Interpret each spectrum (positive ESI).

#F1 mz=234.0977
[73.029]=100[C3H5O2+] [81.034]=20[C5H5O+] [101.881]=5 [110.060]=8[C6H8NO+] [111.044]=7[C6H7O2+] [131.065]=6 [135.081]=10 [155.070]=12[C8H11O3+ loss of CH5NO3] [173.072]=6 [173.081]=12[C8H13O4+ loss of CH3NO2] [175.087]=10 [188.071]=6 [188.092]=48[C8H14NO4+ loss of CH2O2] [215.082]=13 [217.097]=19 [217.107]=38 [234.097]=23[C9H16NO6+ precursor]
Ion formula C9H16NO6+; adduct and structure open. Confidence 0.97. tR 258 s.
Chance of each structure for C9H15NO6 [M+H]+: 2-[bis(2-formyloxyethyl)amino]ethyl formate, O=COCCN(CCOC=O)CCOC=O, p=0.17 | 2-[(1-carboxy-2-methylpropyl)amino]butanedioic acid, CC(C)C(NC(CC(=O)O)C(=O)O)C(=O)O, p=0.04 | 2-[[(1S)-1-carboxyethyl]amino]hexanedioic acid, CC(NC(CCCC(=O)O)C(=O)O)C(=O)O, p=0.03 | none of these, p=0.76

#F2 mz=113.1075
[56.050]=6[C3H6N+ loss of C3H7N] [58.066]=8[C3H8N+ loss of C3H5N] [67.055]=7[C5H7+ loss of CH6N2] [69.070]=7[C5H9+ loss of CH4N2] [70.066]=66[C4H8N+ loss of C2H5N] [71.029]=16 [72.081]=27[C4H10N+ loss of C2H3N] [72.937]=7 [79.055]=11 [81.058]=5 [84.081]=6[C5H10N+ loss of CH3N] [85.076]=11[C4H9N2+ loss of C2H4] [86.060]=17 [90.948]=5 [94.065]=4 [96.044]=5 [96.081]=100[C6H10N+ loss of NH3] [113.107]=47[C6H13N2+ precursor]
Ion formula C6H13N2+; adduct and structure open. Confidence 1.00. tR 210 s.

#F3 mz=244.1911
[67.055]=5[C5H7+] [69.070]=6[C5H9+] [81.070]=13[C6H9+] [83.086]=12[C6H11+] [95.086]=12[C7H11+] [97.101]=8[C7H13+] [100.076]=5[C5H10NO+] [107.086]=8[C8H11+] [121.101]=8[C9H13+] [163.148]=18[C12H19+ loss of CH7NO3] [173.133]=6[C13H17+ loss of H9NO3] [180.175]=35[C12H22N+ loss of CH2O2 + H2O] [181.159]=7[C12H21O+ loss of CH5NO2] [198.185]=5[C12H24NO+ loss of CH2O2] [208.170]=15[C13H22NO+ loss of 2 H2O] [226.180]=100[C13H24NO2+ loss of H2O] [226.217]=13 [227.184]=15
C13H26NO3+; most likely C13H25NO3 as [M+H]+. No structure assigned. Likely class: Fatty Acyls. Confidence 0.97. tR 218 s.
Chance of each structure for C13H25NO3 [M+H]+: 13-amino-13-oxotridecanoic acid, NC(=O)CCCCCCCCCCCC(=O)O (in silico), p=0.21 | none of these, p=0.79

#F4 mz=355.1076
[90.977]=10 [156.011]=4 [161.071]=4 [168.077]=5[C7H10N3O2+] [186.067]=3 [200.082]=6[C11H10N3O+] [220.934]=6 [229.072]=4 [242.093]=4[C13H12N3O2+] [243.088]=15[C12H11N4O2+] [244.096]=18[C12H12N4O2+•] [257.104]=17[C13H13N4O2+ loss of CH6O3S] [259.119]=100[C13H15N4O2+ loss of CH4O3S] [260.123]=13 [288.922]=3 [305.071]=93[C13H13N4O3S+ loss of CH6O2] [306.074]=18 [323.080]=8[C13H15N4O4S+ loss of CH4O]
C14H19N4O5S+; most likely C14H18N4O5S as [M+H]+. No structure assigned. Confidence 0.96. tR 212 s.

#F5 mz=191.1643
[55.055]=3 [57.070]=24[C4H9+] [58.066]=3 [59.050]=100[C3H7O+] [60.053]=4 [73.029]=37[C3H5O2+] [81.034]=3 [96.044]=4 [105.963]=3 [108.045]=3 [126.055]=2 [128.019]=6 [133.065]=4 [148.076]=3
C10H23O3+; most likely C10H22O3 as [M+H]+. No structure assigned. Likely class: Organooxygen compounds. Confidence 0.97. tR 206 s.
Chance of each structure for C10H22O3 [M+H]+: 1-(1-butoxypropan-2-yloxy)propan-2-ol, CCCCOCC(C)OCC(C)O, p=0.22 | 2-(2-butoxypropoxy)propan-1-ol, CCCCOC(C)COC(C)CO, p=0.06 | 3-(3-butoxypropoxy)propan-1-ol, CCCCOCCCOCCCO (in silico), p=0.04 | none of these, p=0.68

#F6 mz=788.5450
[55.055]=11[C4H7+] [57.070]=31[C4H9+] [67.055]=32[C5H7+] [69.070]=11[C5H9+] [71.086]=21[C5H11+] [81.070]=48[C6H9+] [83.086]=9[C6H11+] [85.101]=16[C6H13+] [86.097]=9[C5H12N+] [93.070]=15[C7H9+] [95.086]=46[C7H11+] [105.070]=13[C8H9+] [109.101]=20[C8H13+] [123.117]=12[C9H15+] [184.074]=100[C5H15NO4P+] [268.931]=8 [603.536]=20[C39H71O4+] [604.538]=10
C42H79NO10P+; most likely C42H78NO10P as [M+H]+. No structure assigned. Likely class: Glycerophospholipids. Confidence 0.93. tR 273 s.

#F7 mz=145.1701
[55.055]=3 [58.066]=6[C3H8N+ loss of C5H13N] [62.929]=7 [71.049]=4 [72.081]=9[C4H10N+ loss of C4H11N] [81.034]=4 [84.960]=5 [85.029]=4 [99.044]=5 [100.076]=6 [100.112]=100[C6H14N+ loss of C2H7N] [101.116]=6 [103.956]=8 [118.968]=5 [121.966]=37 [123.965]=14 [128.071]=3 [145.170]=5[C8H21N2+ precursor]
C8H21N2+; most likely C8H20N2 as [M+H]+. No structure assigned. Likely class: Organonitrogen compounds. Confidence 0.91. tR 282 s.
Chance of each structure for C8H20N2 [M+H]+: N,N'-diethylbutane-1,4-diamine, CCNCCCCNCC, p=0.32 | none of these, p=0.68

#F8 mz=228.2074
[53.053]=3 [57.070]=5[C4H9+] [57.923]=3 [63.994]=3 [67.055]=3 [69.070]=4[C5H9+] [72.081]=100[C4H10N+] [73.085]=4 [81.070]=5[C6H9+] [91.890]=4 [95.085]=4[C7H11+] [97.065]=5[C6H9O+] [100.112]=5[C6H14N+] [107.086]=4[C8H11+] [109.102]=5[C8H13+] [156.139]=55[C9H18NO+ loss of C3H8N2] [183.149]=59[C10H19N2O+ loss of C2H7N] [184.153]=10
Ion formula C12H26N3O+; adduct and structure open. Confidence 0.92. tR 175 s.

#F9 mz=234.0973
[57.070]=5[C4H9+] [73.029]=100[C3H5O2+] [80.050]=5[C5H6N+] [81.034]=15[C5H5O+] [89.060]=5[C4H9O2+] [97.065]=6[C6H9O+] [101.060]=5[C5H9O2+] [111.044]=9[C6H7O2+] [138.055]=6[C7H8NO2+ loss of C2H8O4] [155.071]=5[C8H11O3+ loss of CH5NO3] [173.081]=13[C8H13O4+ loss of CH3NO2] [188.092]=38[C8H14NO4+ loss of CH2O2] [189.103]=5 [215.082]=10 [216.065]=6 [217.097]=22 [217.107]=33 [234.097]=20[C9H16NO6+ precursor]
Ion formula C9H16NO6+; adduct and structure open. Confidence 0.97. tR 281 s.
Chance of each structure for C9H15NO6 [M+H]+: 2-[bis(2-formyloxyethyl)amino]ethyl formate, O=COCCN(CCOC=O)CCOC=O, p=0.17 | 2-[(1-carboxy-2-methylpropyl)amino]butanedioic acid, CC(C)C(NC(CC(=O)O)C(=O)O)C(=O)O, p=0.04 | 2-[[(1S)-1-carboxyethyl]amino]hexanedioic acid, CC(NC(CCCC(=O)O)C(=O)O)C(=O)O, p=0.03 | none of these, p=0.76

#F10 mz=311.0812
[68.050]=4 [92.050]=23[C6H6N+] [108.044]=49[C6H6NO+] [109.048]=3 [110.060]=3[C6H8NO+] [127.050]=3[C5H7N2O2+] [154.061]=4[C6H8N3O2+] [155.069]=7 [156.012]=83[C6H6NO2S+] [156.077]=100[C6H10N3O2+] [157.015]=6 [157.080]=7 [173.059]=4 [218.023]=14[C6H8N3O4S+ loss of C6H7N] [230.080]=4 [245.104]=21[C12H13N4O2+ loss of H2O2S] [246.107]=3 [311.081]=79[C12H15N4O4S+ precursor]
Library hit: Sulfadimethoxine; C12H14N4O4S; [M+H]+; COc1cc(NS(=O)(=O)c2ccc(N)cc2)nc(OC)n1. The spectrum does not separate it from Sulfadoxine (COc1ncnc(NS(=O)(=O)c2ccc(N)cc2)c1OC). Compound class: Benzene and substituted derivatives. tR 189 s.

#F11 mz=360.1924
[71.086]=7[C5H11+] [85.029]=4 [91.039]=2 [99.081]=8[C6H11O+] [106.065]=14[C7H8N+] [132.045]=6[C8H6NO+] [135.117]=7[C10H15+] [145.050]=4 [150.055]=100[C8H8NO2+] [151.059]=8 [153.128]=2 [164.071]=31[C9H10NO2+] [165.074]=3 [251.201]=4 [301.118]=15[C16H17N2O4+ loss of C3H9N] [302.122]=3 [319.129]=5 [325.237]=6
C19H26N3O4+; most likely C19H22N2O4 as [M+NH4]+. No structure assigned. Likely class: Benzene and substituted derivatives. Confidence 0.96. tR 281 s.
Chance of each structure for C19H22N2O4 [M+NH4]+: COC(=O)Nc1ccc(Cc2ccc(NC(=O)OC(C)C)cc2)cc1 (in silico), p=0.21 | CCCOC(=O)Nc1ccc(Cc2ccc(NC(=O)OC)cc2)cc1, p=0.05 | none of these, p=0.74

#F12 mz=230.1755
[69.070]=14[C5H9+] [81.070]=13[C6H9+] [83.086]=15[C6H11+] [95.086]=17[C7H11+] [107.086]=13[C8H11+] [109.101]=13[C8H13+] [111.080]=19[C7H11O+] [121.101]=35[C9H13+] [137.096]=32[C9H13O+ loss of C3H11NO2] [149.133]=28[C11H17+ loss of CH7NO3] [155.107]=11[C9H15O2+ loss of C3H9NO] [166.159]=23[C11H20N+ loss of CH2O2 + H2O] [167.143]=12[C11H19O+ loss of CH5NO2] [177.128]=30[C12H17O+ loss of 2 H2O + NH3] [195.138]=92[C12H19O2+ loss of H2O + NH3] [196.141]=15 [212.165]=100[C12H22NO2+ loss of H2O] [213.169]=19
Ion formula C12H24NO3+; adduct and structure open. Confidence 1.00. tR 202 s.

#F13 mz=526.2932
[67.055]=22[C5H7+] [79.055]=22[C6H7+] [81.070]=17[C6H9+] [91.054]=22[C7H7+] [93.070]=22[C7H9+] [95.086]=12[C7H11+] [105.070]=12[C8H9+] [107.086]=11[C8H11+] [117.070]=9[C9H9+] [119.086]=15[C9H11+] [121.101]=6[C9H13+] [129.070]=4[C10H9+] [131.086]=13[C10H11+] [133.101]=8[C10H13+] [145.101]=7[C11H13+] [159.117]=5[C12H15+] [385.274]=100[C25H37O3+] [386.278]=32
Fragments are those of a lysophosphatidylethanolamine. Mass fits LPE 22:6, C27H44NO7P, as [M+H]+. tR 289 s.

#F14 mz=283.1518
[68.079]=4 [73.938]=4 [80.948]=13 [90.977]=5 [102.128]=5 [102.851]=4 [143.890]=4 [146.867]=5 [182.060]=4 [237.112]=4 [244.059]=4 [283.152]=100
No annotation. tR 173 s.

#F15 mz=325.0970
[74.097]=8[C4H12N+] [88.071]=4 [92.050]=16[C6H6N+] [95.867]=4 [108.045]=37[C6H6NO+] [113.900]=4 [142.061]=33[C5H8N3O2+] [156.012]=84[C6H6NO2S+] [157.015]=6 [170.093]=32[C7H12N3O2+] [180.159]=5 [210.133]=4 [228.883]=5 [231.088]=5[C11H11N4O2+ loss of C2H6O2S] [259.843]=5 [297.065]=6[C11H13N4O4S+ loss of C2H4] [318.236]=5 [325.097]=100[C13H17N4O4S+ precursor]
C13H17N4O4S+; most likely C13H16N4O4S as [M+H]+. No structure assigned. Likely class: Benzene and substituted derivatives. Confidence 0.97. tR 213 s.
Chance of each structure for C13H16N4O4S [M+H]+: CCOc1nc(NS(=O)(=O)c2ccc(N)cc2)cc(OC)n1 (in silico), p=0.09 | CCOc1cc(NS(=O)(=O)c2ccc(N)cc2)nc(OC)n1 (in silico), p=0.05 | CCOc1cc(OC)nc(NS(=O)(=O)c2ccc(N)cc2)n1 (in silico), p=0.03 | none of these, p=0.83

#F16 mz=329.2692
[57.034]=41[C3H5O+] [57.070]=54[C4H9+] [67.055]=48[C5H7+] [69.070]=65[C5H9+] [71.086]=33[C5H11+] [81.070]=73[C6H9+] [83.086]=80[C6H11+] [93.070]=44[C7H9+] [95.086]=67[C7H11+] [97.101]=59[C7H13+] [121.101]=86[C9H13+] [135.117]=64[C10H15+] [149.133]=34[C11H17+] [219.211]=47[C16H27+] [237.222]=32[C16H29O+ loss of C3H8O3] [295.227]=34[C18H31O3+ loss of CH6O] [311.258]=33[C19H35O3+ loss of H2O] [329.269]=100[C19H37O4+ precursor]
[M+H]+ of MG 16:1, C19H36O4. Confidence 0.97. tR 292 s.

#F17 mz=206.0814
[69.070]=7[C5H9+] [73.065]=14 [80.050]=12[C5H6N+] [81.034]=32[C5H5O+] [84.960]=14 [88.039]=18[C3H6NO2+] [103.054]=10[C8H7+] [108.045]=6[C6H6NO+ loss of C5H6O2] [110.060]=10[C6H8NO+ loss of C5H4O2] [116.053]=8 [131.049]=100[C9H7O+ loss of C2H5NO2] [132.053]=14 [178.086]=7[C10H12NO2+ loss of CO] [188.071]=11[C11H10NO2+ loss of H2O] [188.091]=6 [189.103]=8 [190.086]=7 [206.081]=23[C11H12NO3+ precursor]
C11H12NO3+; most likely C11H11NO3 as [M+H]+. No structure assigned. Confidence 0.82. tR 166 s.
Chance of each structure for C11H11NO3 [M+H]+: N-Cinnamoylglycine, O=C(O)CNC(=O)C=Cc1ccccc1, p=0.06 | N-(1-benzofuran-3-ylmethyl)-2-hydroxyacetamide, O=C(CO)NCc1coc2ccccc12, p=0.05 | methyl N-(1-benzofuran-2-ylmethyl)carbamate, COC(=O)NCc1cc2ccccc2o1, p=0.05 | none of these, p=0.84

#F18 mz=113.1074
[55.055]=8[C4H7+ loss of C2H6N2] [58.066]=14[C3H8N+ loss of C3H5N] [69.034]=5 [69.045]=8[C3H5N2+ loss of C3H8] [69.070]=8[C5H9+ loss of CH4N2] [70.066]=74[C4H8N+ loss of C2H5N] [71.029]=29 [71.069]=6 [72.081]=41[C4H10N+ loss of C2H3N] [72.937]=16 [79.054]=14 [81.058]=5 [85.076]=5[C4H9N2+ loss of C2H4] [86.060]=24 [90.948]=7 [96.081]=100[C6H10N+ loss of NH3] [97.084]=7 [113.107]=53[C6H13N2+ precursor]
Ion formula C6H13N2+; adduct and structure open. Confidence 1.00. tR 254 s.

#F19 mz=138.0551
[67.055]=47[C5H7+ loss of C2HNO2] [74.097]=20 [79.055]=17[C6H7+ loss of CHNO2] [81.070]=36 [82.065]=57[C5H8N+ loss of C2O2] [83.049]=39[C5H7O+ loss of C2HNO] [94.065]=17[C6H8N+ loss of CO2] [95.049]=43[C6H7O+ loss of HNCO] [95.086]=28 [109.076]=24 [110.060]=50[C6H8NO+ loss of CO] [111.092]=13 [111.968]=29 [113.964]=17 [120.045]=20[C7H6NO+ loss of H2O] [121.076]=49 [122.060]=19 [138.055]=100[C7H8NO2+ precursor]
Ion formula C7H8NO2+; adduct and structure open. Confidence 0.99. tR 170 s.

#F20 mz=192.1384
[58.066]=9[C3H8N+] [59.050]=6[C3H7O+] [64.943]=2 [73.029]=6 [90.104]=2 [91.055]=2 [98.060]=5[C5H8NO+ loss of C7H10] [100.076]=8[C5H10NO+ loss of C7H8] [109.065]=4[C7H9O+ loss of C5H9N] [119.049]=100[C8H7O+ loss of C4H11N] [120.053]=9 [128.019]=15 [133.065]=7[C9H9O+ loss of C3H9N] [134.060]=2 [135.044]=17 [150.092]=3 [165.103]=2 [192.138]=77[C12H18NO+ precursor]
Ion formula C12H18NO+; adduct and structure open. Likely class: Benzene and substituted derivatives. Confidence 1.00. tR 226 s.

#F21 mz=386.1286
[113.066]=6 [156.012]=17[C6H6NO2S+] [194.141]=7 [202.097]=7 [215.225]=6 [229.108]=48[C12H13N4O+] [230.116]=20[C12H14N4O+•] [231.124]=25[C12H15N4O+] [245.947]=7 [293.071]=8[C12H13N4O3S+ loss of C6H7N] [320.151]=8[C18H18N5O+ loss of H2O2S] [339.947]=8 [363.778]=9 [386.129]=100[C18H20N5O3S+ precursor]
C18H20N5O3S+; most likely C18H19N5O3S as [M+H]+. No structure assigned. Likely class: Benzene and substituted derivatives. Confidence 0.95. tR 261 s.
Chance of each structure for C18H19N5O3S [M+H]+: Nc1ccc(S(=O)(=O)Nc2nc3ccccc3nc2N2CCOCC2)cc1, p=0.11 | none of these, p=0.89

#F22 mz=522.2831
[55.055]=10[C4H7+] [57.034]=8[C3H5O+] [67.055]=18[C5H7+] [69.070]=14[C5H9+] [79.054]=5[C6H7+] [81.070]=25[C6H9+] [83.086]=8[C6H11+] [88.039]=5[C3H6NO2+] [93.070]=6[C7H9+] [95.086]=21[C7H11+] [97.101]=5[C7H13+] [107.086]=4[C8H11+] [109.101]=9[C8H13+] [119.086]=4[C9H11+] [121.101]=4 [133.101]=4[C10H13+] [337.274]=100[C21H37O3+] [338.277]=22
Ion formula C24H45NO9P+; adduct and structure open. Likely class: Glycerophospholipids. Confidence 0.99. tR 285 s.

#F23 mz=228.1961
[55.055]=24[C4H7+] [67.055]=25[C5H7+] [69.070]=26[C5H9+] [81.070]=44[C6H9+] [83.086]=36[C6H11+] [90.977]=15 [95.086]=100[C7H11+] [97.101]=20[C7H13+] [107.085]=16[C8H11+] [109.101]=67[C8H13+] [119.086]=20[C9H11+] [133.101]=32[C10H13+ loss of C3H13NO2] [147.117]=19[C11H15+ loss of C2H11NO2] [149.133]=15[C11H17+ loss of C2H9NO2] [160.076]=57 [175.148]=75[C13H19+ loss of 2 H2O + NH3] [193.159]=31[C13H21O+ loss of H2O + NH3] [228.196]=14[C13H26NO2+ precursor]
Ion formula C13H26NO2+; adduct and structure open. Confidence 1.00. tR 231 s.

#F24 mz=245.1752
[57.034]=16[C3H5O+] [67.055]=12[C5H7+] [69.070]=39[C5H9+] [79.054]=14[C6H7+] [81.070]=11[C6H9+] [83.086]=12[C6H11+] [93.070]=24[C7H9+] [95.086]=12[C7H11+] [97.065]=35[C6H9O+] [107.086]=24[C8H11+] [109.101]=7[C8H13+] [124.087]=14 [129.055]=9[C6H9O3+] [135.117]=100[C10H15+] [136.120]=13 [153.128]=58[C10H17O+ loss of C3H8O3] [171.138]=15[C10H19O2+ loss of C3H6O2] [227.165]=11[C13H23O3+ loss of H2O]
C13H25O4+; most likely C13H24O4 as [M+H]+. No structure assigned. Confidence 0.71. tR 196 s.

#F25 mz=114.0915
[55.055]=9[C4H7+ loss of C2H5NO] [58.066]=5[C3H8N+ loss of C3H4O] [69.034]=3[C4H5O+ loss of C2H7N] [69.070]=6[C5H9+ loss of CH3NO] [70.065]=24[C4H8N+ loss of C2H4O] [71.029]=4 [72.081]=67[C4H10N+ loss of C2H2O] [72.937]=7 [74.097]=5 [79.055]=5[C6H7+ loss of H2O + NH3] [85.076]=6 [86.060]=6[C4H8NO+ loss of C2H4] [96.045]=2 [96.081]=29[C6H10N+ loss of H2O] [97.029]=2 [97.065]=3 [98.097]=4 [114.091]=100[C6H12NO+ precursor]
Ion formula C6H12NO+; adduct and structure open. Confidence 1.00. tR 178 s.

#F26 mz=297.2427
[67.055]=44[C5H7+] [69.070]=24[C5H9+] [71.086]=100[C5H11+] [81.070]=73[C6H9+] [85.101]=31[C6H13+] [95.086]=54[C7H11+] [99.081]=61[C6H11O+] [106.065]=55 [113.096]=36[C7H13O+] [121.101]=22[C9H13+] [123.117]=27[C9H15+] [135.117]=24[C10H15+] [147.117]=44[C11H15+] [165.128]=32[C11H17O+] [233.190]=24[C16H25O+ loss of C2H8O2] [261.222]=25[C18H29O+ loss of 2 H2O] [279.196]=28 [279.232]=74[C18H31O2+ loss of H2O]
Ion formula C18H33O3+; adduct and structure open. Confidence 1.00. tR 275 s.

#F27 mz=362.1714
[55.067]=4 [57.070]=29[C4H9+] [74.097]=10[C4H12N+] [82.091]=4 [90.977]=50 [106.065]=10[C7H8N+] [132.045]=100[C8H6NO+] [133.048]=13 [149.024]=19[C8H5O3+] [150.055]=76[C8H8NO2+] [155.071]=8[C8H11O3+] [158.964]=30 [164.071]=49[C9H10NO2+] [194.081]=13[C10H12NO3+] [270.762]=5 [282.137]=5 [283.108]=15[C16H15N2O3+ loss of C2H9NO2] [301.119]=12[C16H17N2O4+ loss of C2H7NO]
C18H24N3O5+; most likely C18H20N2O5 as [M+NH4]+. No structure assigned. Likely class: Benzene and substituted derivatives. Confidence 0.97. tR 221 s.
Chance of each structure for C18H20N2O5 [M+NH4]+: COC(=O)Nc1ccc(Cc2ccc(NC(=O)OCCO)cc2)cc1 (in silico), p=0.22 | none of these, p=0.78

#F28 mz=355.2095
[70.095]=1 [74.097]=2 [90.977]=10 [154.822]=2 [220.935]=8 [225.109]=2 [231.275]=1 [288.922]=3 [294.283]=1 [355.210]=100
Unknown. tR 208 s.

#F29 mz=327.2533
[55.055]=15[C4H7+] [57.034]=15[C3H5O+] [57.070]=100[C4H9+] [67.055]=32[C5H7+] [69.070]=40[C5H9+] [81.070]=52[C6H9+] [83.086]=37[C6H11+] [93.070]=17[C7H9+] [95.086]=49[C7H11+] [97.101]=24[C7H13+] [109.101]=35[C8H13+] [121.101]=42[C9H13+] [123.117]=24[C9H15+] [127.112]=43[C8H15O+] [135.117]=31[C10H15+] [219.211]=30[C16H27+] [271.227]=16[C16H31O3+ loss of C3H4O] [327.253]=51[C19H35O4+ precursor]
Ion formula C19H35O4+; adduct and structure open. Confidence 1.00. tR 295 s.

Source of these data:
Organism or sample type: Homo sapiens
MS platform: Q Exactive
Material: human milk
Tags: Human milk, Breastmilk
Accession: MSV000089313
